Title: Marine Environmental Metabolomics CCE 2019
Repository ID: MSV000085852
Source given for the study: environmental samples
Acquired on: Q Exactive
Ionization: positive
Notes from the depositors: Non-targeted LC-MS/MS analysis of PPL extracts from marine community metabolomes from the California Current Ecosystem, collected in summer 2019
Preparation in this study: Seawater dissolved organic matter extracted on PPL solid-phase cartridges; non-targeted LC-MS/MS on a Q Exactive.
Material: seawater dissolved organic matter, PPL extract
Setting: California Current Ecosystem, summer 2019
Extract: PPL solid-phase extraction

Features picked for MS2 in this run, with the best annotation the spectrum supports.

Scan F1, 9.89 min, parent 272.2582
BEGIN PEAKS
• 81.071 : 81 = C6H9+
• 83.086 : 72 = C6H11+
• 85.102 : 63 = C6H13+
• 90.055 : 999 = C3H8NO2+
• 95.050 : 679 = C6H7O+
• 95.086 : 193 = C7H11+
• 109.101 : 144 = C8H13+
• 179.143 : 430
• 183.174 : 124 = C12H23O+
• 237.185 : 506
• 254.211 : 238
• 255.196 : 154
• 255.232 : 502 = C16H31O2+
• 272.260 : 78 = precursor
END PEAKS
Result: Ion C16H34NO2+, likely [M+H]+ of C16H33NO2; structure open. Class: Carboxylic acids and derivatives.

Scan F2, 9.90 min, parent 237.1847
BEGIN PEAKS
• 89.060 : 259
• 90.064 : 117
• 95.050 : 999 = C6H7O+
• 95.086 : 99 = C7H11+
• 107.086 : 100 = C8H11+
• 109.065 : 121 = C7H9O+
• 109.102 : 123 = C8H13+
• 121.102 : 131 = C9H13+
• 159.117 : 96 = C12H15+
• 179.143 : 399 = C12H19O+
• 181.123 : 108 = C11H17O2+
• 219.174 : 113
• 220.199 : 173
• 237.186 : 234 = precursor
END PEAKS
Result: Composition C15H25O2+; not identified further. Co-elutes with F1, which gives this ion as a fragment: possibly formed in the source.

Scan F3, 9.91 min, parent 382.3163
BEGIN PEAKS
• 85.102 : 308 = C6H13+
• 89.060 : 999 = C4H9O2+
• 127.148 : 43 = C9H19+
• 133.086 : 664 = C6H13O3+
• 151.096 : 58 = C6H15O4+
• 177.112 : 141 = C8H17O4+
• 215.200 : 77
• 239.149 : 320 = C10H23O6+
• 259.227 : 34
• 302.307 : 43 = C18H40NO2+
• 319.170 : 155
• 365.152 : 66
• 365.175 : 103
• 365.290 : 425 = C19H41O6+
END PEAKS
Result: Ion C19H44NO6+, likely [M+NH4]+ of C19H40O6; structure open. Class: Organooxygen compounds.
Candidates for C19H40O6 [M+NH4]+, with the chance of each: 3,6,9,12,15-Pentaoxatetracosan-1-ol, CCCCCCCCCOCCOCCOCCOCCOCCO: 0.30 | CC(C)CCCCCCOCCOCCOCCOCCOCCO: 0.05 | CCCCCC(C)CCOCCOCCOCCOCCOCCO: 0.03 | none of these: 0.62

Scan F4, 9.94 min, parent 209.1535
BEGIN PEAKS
• 85.029 : 335 = C4H5O2+
• 99.044 : 317 = C5H7O2+
• 107.086 : 62 = C8H11+
• 111.117 : 799 = C8H15+
• 121.102 : 70 = C9H13+
• 123.117 : 52 = C9H15+
• 133.101 : 53 = C10H13+
• 135.080 : 60 = C9H11O+
• 135.117 : 82 = C10H15+
• 149.133 : 68 = C11H17+
• 163.148 : 44 = C12H19+
• 173.132 : 49 = C13H17+
• 191.143 : 44 = C13H19O+
• 209.153 : 999 = precursor
END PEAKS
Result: Composition C13H21O2+; not identified further.

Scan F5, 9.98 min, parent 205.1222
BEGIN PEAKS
• 107.086 : 182 = C8H11+
• 113.964 : 206
• 121.101 : 208 = C9H13+
• 131.086 : 169 = C10H11+
• 135.081 : 179 = C9H11O+
• 135.117 : 195 = C10H15+
• 143.085 : 194 = C11H11+
• 145.101 : 258 = C11H13+
• 149.096 : 354 = C10H13O+
• 159.117 : 335 = C12H15+
• 162.104 : 310 = C11H14O+•
• 163.112 : 383 = C11H15O+
• 187.112 : 220 = C13H15O+
• 205.122 : 999 = precursor
END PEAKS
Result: Composition C13H17O2+; not identified further. Possibly formed in the source.

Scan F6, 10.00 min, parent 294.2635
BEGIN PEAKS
• 85.102 : 202 = C6H13+
• 89.060 : 999
• 107.071 : 47 = C4H11O3+
• 133.086 : 308
• 151.096 : 687 = C6H15O4+
• 277.237 : 242 = C15H33O4+
END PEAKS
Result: Ion C15H36NO4+, likely [M+NH4]+ of C15H32O4; structure open. Class: Organooxygen compounds.
Candidates for C15H32O4 [M+NH4]+, with the chance of each: 2-[2-(2-nonoxyethoxy)ethoxy]ethanol, CCCCCCCCCOCCOCCOCCO: 0.45 | 2-[2-[2-(7-methyloctoxy)ethoxy]ethoxy]ethanol, CC(C)CCCCCCOCCOCCOCCO: 0.04 | none of these: 0.51

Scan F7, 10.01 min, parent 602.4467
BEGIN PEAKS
• 85.102 : 190 = C6H13+
• 87.045 : 82 = C4H7O2+
• 89.060 : 999 = C4H9O2+
• 107.070 : 33 = C4H11O3+
• 117.092 : 81 = C6H13O2+
• 127.148 : 47 = C9H19+
• 131.070 : 31 = C6H11O3+
• 133.086 : 500 = C6H13O3+
• 177.112 : 151 = C8H17O4+
• 184.074 : 34
• 215.201 : 53 = C13H27O2+
• 259.226 : 56
• 585.419 : 47
• 602.444 : 40 = precursor
END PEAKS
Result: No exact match. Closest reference: Polidocanol, CCCCCCCCCCCCOCCOCCOCCOCCOCCOCCOCCOCCOCCO ([M+NH4]+ 600.4681), shifted by +1.9793 (+O -CH2). Ion C29H64NO11+, neutral C29H60O11. Treat the relationship as a lead only.

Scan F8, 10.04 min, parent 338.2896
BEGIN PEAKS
• 85.102 : 178 = C6H13+
• 89.060 : 999
• 91.055 : 94 = C7H7+
• 107.071 : 55 = C4H11O3+
• 133.086 : 423
• 151.097 : 69 = C6H15O4+
• 177.112 : 99
• 195.123 : 405 = C8H19O5+
• 215.201 : 48
• 321.264 : 425 = C17H37O5+
END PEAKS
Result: Ion C17H40NO5+, likely [M+NH4]+ of C17H36O5; structure open. Class: Organooxygen compounds.
Candidates for C17H36O5 [M+NH4]+, with the chance of each: 2-[2-[2-(2-nonoxyethoxy)ethoxy]ethoxy]ethanol, CCCCCCCCCOCCOCCOCCOCCO: 0.34 | 2-[2-[2-[2-(7-methyloctoxy)ethoxy]ethoxy]ethoxy]ethanol, CC(C)CCCCCCOCCOCCOCCOCCO: 0.06 | none of these: 0.60

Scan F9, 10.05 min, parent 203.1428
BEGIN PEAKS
• 105.070 : 39 = C8H9+
• 119.086 : 55 = C9H11+
• 133.101 : 56 = C10H13+
• 143.086 : 43 = C11H11+
• 147.117 : 50 = C11H15+
• 157.101 : 110 = C12H13+
• 159.117 : 59 = C12H15+
• 161.096 : 62 = C11H13O+
• 161.133 : 60 = C12H17+
• 170.109 : 460 = C13H14+•
• 173.132 : 40 = C13H17+
• 185.133 : 845 = C14H17+
• 188.120 : 42
• 203.143 : 999 = precursor
END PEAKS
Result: Composition C14H19O+; not identified further.

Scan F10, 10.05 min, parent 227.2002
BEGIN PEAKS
• 79.055 : 84 = C6H7+
• 81.071 : 337 = C6H9+
• 83.086 : 127 = C6H11+
• 85.065 : 162 = C5H9O+
• 93.070 : 172 = C7H9+
• 95.086 : 561 = C7H11+
• 107.086 : 182 = C8H11+
• 109.102 : 483 = C8H13+
• 121.101 : 160 = C9H13+
• 123.117 : 80 = C9H15+
• 135.117 : 283
• 149.133 : 139 = C11H17+
• 191.179 : 156 = C14H23+
• 227.201 : 999 = precursor
END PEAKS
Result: Composition C14H27O2+; not identified further.

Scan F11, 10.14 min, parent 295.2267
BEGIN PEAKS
• 81.071 : 424 = C6H9+
• 93.070 : 258 = C7H9+
• 95.086 : 580 = C7H11+
• 105.070 : 258 = C8H9+
• 107.086 : 408 = C8H11+
• 109.102 : 394 = C8H13+
• 121.102 : 400 = C9H13+
• 123.081 : 275 = C8H11O+
• 137.096 : 283 = C9H13O+
• 147.117 : 252 = C11H15+
• 149.132 : 351 = C11H17+
• 249.221 : 256
• 277.216 : 999 = C18H29O2+
• 295.225 : 365 = precursor
END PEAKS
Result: Composition C18H31O3+; not identified further.

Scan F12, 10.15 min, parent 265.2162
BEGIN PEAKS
• 81.071 : 165 = C6H9+
• 93.070 : 110 = C7H9+
• 95.086 : 181 = C7H11+
• 107.086 : 133 = C8H11+
• 109.101 : 152 = C8H13+
• 119.086 : 118 = C9H11+
• 121.102 : 172 = C9H13+
• 133.102 : 144 = C10H13+
• 135.117 : 118 = C10H15+
• 145.101 : 103 = C11H13+
• 159.116 : 117
• 229.159 : 130
• 247.206 : 98 = C17H27O+
• 265.217 : 999 = precursor
END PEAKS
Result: Composition C17H29O2+; not identified further.

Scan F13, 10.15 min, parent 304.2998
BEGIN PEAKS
• 91.055 : 482 = C7H7+
• 212.237 : 262 = C14H30N+
• 304.300 : 999 = precursor
END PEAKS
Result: Composition C21H38N+; not identified further.

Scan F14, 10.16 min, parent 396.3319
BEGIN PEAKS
• 83.086 : 63 = C6H11+
• 85.102 : 339 = C6H13+
• 89.060 : 999 = C4H9O2+
• 99.117 : 34
• 133.086 : 681 = C6H13O3+
• 151.096 : 52 = C6H15O4+
• 177.112 : 119 = C8H17O4+
• 195.123 : 34
• 229.217 : 56
• 233.078 : 55
• 239.149 : 393 = C10H23O6+
• 355.153 : 60
• 379.306 : 424 = C20H43O6+
END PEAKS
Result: Ion C20H46NO6+, likely [M+NH4]+ of C20H42O6; structure open. Class: Organooxygen compounds.
Candidates for C20H42O6 [M+NH4]+, with the chance of each: 2-[2-[2-[2-(2-decoxyethoxy)ethoxy]ethoxy]ethoxy]ethanol, CCCCCCCCCCOCCOCCOCCOCCOCCO: 0.52 | CCCCC(C)CCCCOCCOCCOCCOCCOCCO: 0.06 | CCCCCCC(C)CCOCCOCCOCCOCCOCCO: 0.05 | CC(C)CCCCCCCOCCOCCOCCOCCOCCO: 0.04 | CCCCCC(C)CCCOCCOCCOCCOCCOCCO: 0.04 | none of these: 0.29

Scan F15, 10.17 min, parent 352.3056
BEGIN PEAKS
• 83.086 : 68 = C6H11+
• 85.102 : 404 = C6H13+
• 89.060 : 999
• 107.070 : 47 = C4H11O3+
• 107.086 : 50 = C8H11+
• 133.086 : 530
• 151.097 : 74 = C6H15O4+
• 177.112 : 130
• 195.123 : 614 = C8H19O5+
• 317.209 : 54
• 335.218 : 35
• 335.279 : 559 = C18H39O5+
END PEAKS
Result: Ion C18H42NO5+, likely [M+NH4]+ of C18H38O5; structure open.
Candidates for C18H38O5 [M+NH4]+, with the chance of each: 2-[2-[2-(2-decoxyethoxy)ethoxy]ethoxy]ethanol, CCCCCCCCCCOCCOCCOCCOCCO: 0.37 | 2-[2-[2-[2-(8-methylnonoxy)ethoxy]ethoxy]ethoxy]ethanol, CC(C)CCCCCCCOCCOCCOCCOCCO: 0.05 | none of these: 0.58

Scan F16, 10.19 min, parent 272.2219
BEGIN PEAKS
• 79.055 : 58 = C6H7+
• 81.070 : 93 = C6H9+
• 90.056 : 999 = C3H8NO2+
• 95.086 : 76 = C7H11+
• 97.065 : 37
• 109.102 : 55 = C8H13+
• 121.102 : 46 = C9H13+
• 123.117 : 50 = C9H15+
• 135.117 : 41 = C10H15+
• 141.127 : 125 = C9H17O+
• 191.179 : 78 = C14H23+
• 209.190 : 106 = C14H25O+
• 237.185 : 296 = C15H25O2+
• 255.195 : 307 = C15H27O3+
END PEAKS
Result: Composition C15H30NO3+; not identified further.

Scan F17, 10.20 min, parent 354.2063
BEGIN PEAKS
• 81.070 : 40 = C6H9+
• 109.102 : 35 = C8H13+
• 119.086 : 68 = C9H11+
• 121.102 : 33 = C9H13+
• 253.111 : 45
• 254.118 : 38 = C16H16NO2+
• 266.118 : 63 = C17H16NO2+
• 290.191 : 40 = C21H24N+
• 294.150 : 35 = C19H20NO2+
• 308.202 : 109 = C21H26NO+
• 310.217 : 34 = C21H28NO+
• 318.185 : 55 = C22H24NO+
• 336.196 : 543 = C22H26NO2+
• 354.207 : 999 = precursor
END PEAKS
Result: Composition C22H28NO3+; not identified further.

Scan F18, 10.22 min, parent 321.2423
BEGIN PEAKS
• 81.070 : 248 = C6H9+
• 95.086 : 436 = C7H11+
• 107.086 : 532 = C8H11+
• 109.102 : 526 = C8H13+
• 119.086 : 267 = C9H11+
• 121.101 : 386 = C9H13+
• 123.117 : 414 = C9H15+
• 133.101 : 261 = C10H13+
• 135.117 : 295 = C10H15+
• 147.117 : 348 = C11H15+
• 149.133 : 797 = C11H17+
• 285.222 : 400 = C20H29O+
• 303.232 : 999 = C20H31O2+
• 321.243 : 323 = precursor
END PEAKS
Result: Ion C20H33O3+, likely [M+H]+ of C20H32O3; structure open. Class: Prenol lipids.

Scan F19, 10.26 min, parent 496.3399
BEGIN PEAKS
• 86.097 : 192 = C5H12N+
• 104.107 : 911 = C5H14NO+
• 125.000 : 85 = C2H6O4P+
• 184.073 : 999 = C5H15NO4P+
• 313.274 : 32
• 371.277 : 44
• 416.307 : 37
• 478.330 : 79 = C24H49NO6P+
• 496.340 : 199 = precursor
END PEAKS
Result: LPC 16:0, C24H50NO7P, [M+H]+; lysophosphatidylcholine by its class-specific fragments.

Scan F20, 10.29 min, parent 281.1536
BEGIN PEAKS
• 91.055 : 31
• 95.086 : 58 = C7H11+
• 119.086 : 37
• 175.075 : 999 = C11H11O2+
• 221.133 : 39
• 235.112 : 60 = C17H15O+
• 248.120 : 49
• 263.143 : 904 = C19H19O+
• 281.154 : 523 = precursor
END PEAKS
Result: Ion C19H21O2+, likely [M+H]+ of C19H20O2; structure open.
